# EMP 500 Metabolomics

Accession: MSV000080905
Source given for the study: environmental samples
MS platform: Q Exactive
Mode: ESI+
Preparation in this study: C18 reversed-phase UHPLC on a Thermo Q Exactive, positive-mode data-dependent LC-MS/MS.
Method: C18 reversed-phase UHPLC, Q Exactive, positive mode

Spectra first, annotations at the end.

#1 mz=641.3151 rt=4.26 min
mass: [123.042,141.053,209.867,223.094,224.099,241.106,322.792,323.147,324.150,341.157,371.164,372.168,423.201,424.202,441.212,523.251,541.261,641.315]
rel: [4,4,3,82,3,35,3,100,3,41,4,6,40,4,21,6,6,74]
assignment: ["C5H8NaO2+","C5H10NaO3+",null,"C10H16NaO4+",null,"C10H18NaO5+",null,"C15H24NaO6+",null,"C15H26NaO7+",null,null,null,null,null,"C25H40NaO10+ (loss of C5H10O3)","C25H42NaO11+ (loss of C5H8O2)","C30H50NaO13+ (precursor)"]
#2 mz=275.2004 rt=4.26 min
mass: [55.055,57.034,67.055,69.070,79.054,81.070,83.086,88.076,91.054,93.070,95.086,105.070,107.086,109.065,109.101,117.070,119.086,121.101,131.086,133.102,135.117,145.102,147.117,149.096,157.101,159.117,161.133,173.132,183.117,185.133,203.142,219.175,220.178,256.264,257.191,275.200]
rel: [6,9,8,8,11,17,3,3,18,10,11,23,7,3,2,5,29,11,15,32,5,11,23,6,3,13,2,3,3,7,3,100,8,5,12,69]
assignment: ["C4H7+","C3H5O+","C5H7+","C5H9+","C6H7+ (loss of C12H20O2)","C6H9+ (loss of C12H18O2)",null,null,"C7H7+ (loss of C11H20O2)","C7H9+ (loss of C11H18O2)","C7H11+ (loss of C11H16O2)","C8H9+ (loss of C10H18O2)","C8H11+ (loss of C10H16O2)",null,null,"C9H9+ (loss of C9H18O2)","C9H11+ (loss of C9H16O2)","C9H13+ (loss of C9H14O2)","C10H11+ (loss of C8H16O2)","C10H13+ (loss of C8H14O2)","C10H15+ (loss of C8H12O2)","C11H13+ (loss of C7H14O2)","C11H15+ (loss of C7H12O2)","C10H13O+ (loss of C8H14O)",null,"C12H15+ (loss of C6H12O2)",null,null,null,"C14H17+ (loss of C4H10O2)",null,"C15H23O+ (loss of C3H4O)",null,null,"C18H25O+ (loss of H2O)","C18H27O2+ (precursor)"]
#3 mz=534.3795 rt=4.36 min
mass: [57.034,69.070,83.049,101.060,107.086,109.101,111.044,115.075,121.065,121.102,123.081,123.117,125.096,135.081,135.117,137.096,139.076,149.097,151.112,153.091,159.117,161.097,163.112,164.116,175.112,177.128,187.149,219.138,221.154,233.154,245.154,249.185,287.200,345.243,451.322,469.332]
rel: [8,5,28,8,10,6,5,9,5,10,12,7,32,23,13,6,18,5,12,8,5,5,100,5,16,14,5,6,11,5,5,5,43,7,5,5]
assignment: ["C3H5O+","C5H9+","C5H7O+","C5H9O2+","C8H11+","C8H13+","C6H7O2+","C6H11O2+","C8H9O+","C9H13+","C8H11O+","C9H15+","C8H13O+","C9H11O+","C10H15+","C9H13O+","C8H11O2+","C10H13O+","C10H15O+","C9H13O2+","C12H15+","C11H13O+","C11H15O+",null,"C12H15O+","C12H17O+","C14H19+","C14H19O2+","C14H21O2+","C15H21O2+","C16H21O2+","C16H25O2+","C19H27O2+","C22H33O3+ (loss of C9H19NO3)","C30H43O3+ (loss of CH9NO3)","C30H45O4+ (loss of CH7NO2)"]
#4 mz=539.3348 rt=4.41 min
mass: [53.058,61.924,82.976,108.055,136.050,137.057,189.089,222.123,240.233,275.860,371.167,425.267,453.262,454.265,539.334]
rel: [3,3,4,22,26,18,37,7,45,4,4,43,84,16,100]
assignment: [null,null,null,null,null,"C6H10NaO2+","C10H14NaO2+",null,null,null,null,"C25H38NaO4+ (loss of C6H10O2)",null,null,"C31H48NaO6+ (precursor)"]
#5 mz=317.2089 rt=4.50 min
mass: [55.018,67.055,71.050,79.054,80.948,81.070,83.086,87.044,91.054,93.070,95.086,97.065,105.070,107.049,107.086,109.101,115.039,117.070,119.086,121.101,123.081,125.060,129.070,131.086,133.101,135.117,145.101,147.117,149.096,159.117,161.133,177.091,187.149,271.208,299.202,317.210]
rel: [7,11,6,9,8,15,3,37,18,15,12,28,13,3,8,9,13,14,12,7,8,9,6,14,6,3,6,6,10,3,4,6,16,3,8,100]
assignment: ["C3H3O+","C5H7+","C4H7O+","C6H7+",null,"C6H9+","C6H11+","C4H7O2+","C7H7+","C7H9+","C7H11+","C6H9O+","C8H9+","C7H7O+","C8H11+","C8H13+","C5H7O3+","C9H9+","C9H11+ (loss of C9H19NaO3)","C9H13+ (loss of C9H17NaO3)","C8H11O+ (loss of C10H19NaO2)","C7H9O2+ (loss of C11H21NaO)","C10H9+ (loss of C8H21NaO3)","C10H11+ (loss of C8H19NaO3)","C10H13+ (loss of C8H17NaO3)","C10H15+ (loss of C8H15NaO3)","C11H13+ (loss of C7H17NaO3)","C11H15+ (loss of C7H15NaO3)","C10H13O+ (loss of C8H17NaO2)","C12H15+ (loss of C6H15NaO3)","C12H17+ (loss of C6H13NaO3)","C11H13O2+ (loss of C7H17NaO)","C14H19+ (loss of C4H11NaO3)",null,null,"C18H30NaO3+ (precursor)"]

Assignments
1 (641.3151): Likely formula C30H50O13 ([M+Na]+, ion C30H50NaO13+). Class: Carboxylic acids and derivatives.
2 (275.2004): The ion is C18H27O2+.
3 (534.3795): Likely formula C31H48O6 ([M+NH4]+, ion C31H52NO6+).
4 (539.3348): Likely formula C31H48O6 ([M+Na]+, ion C31H48NaO6+).
5 (317.2089): The ion is C18H30NaO3+. This ion alone may not settle the call.
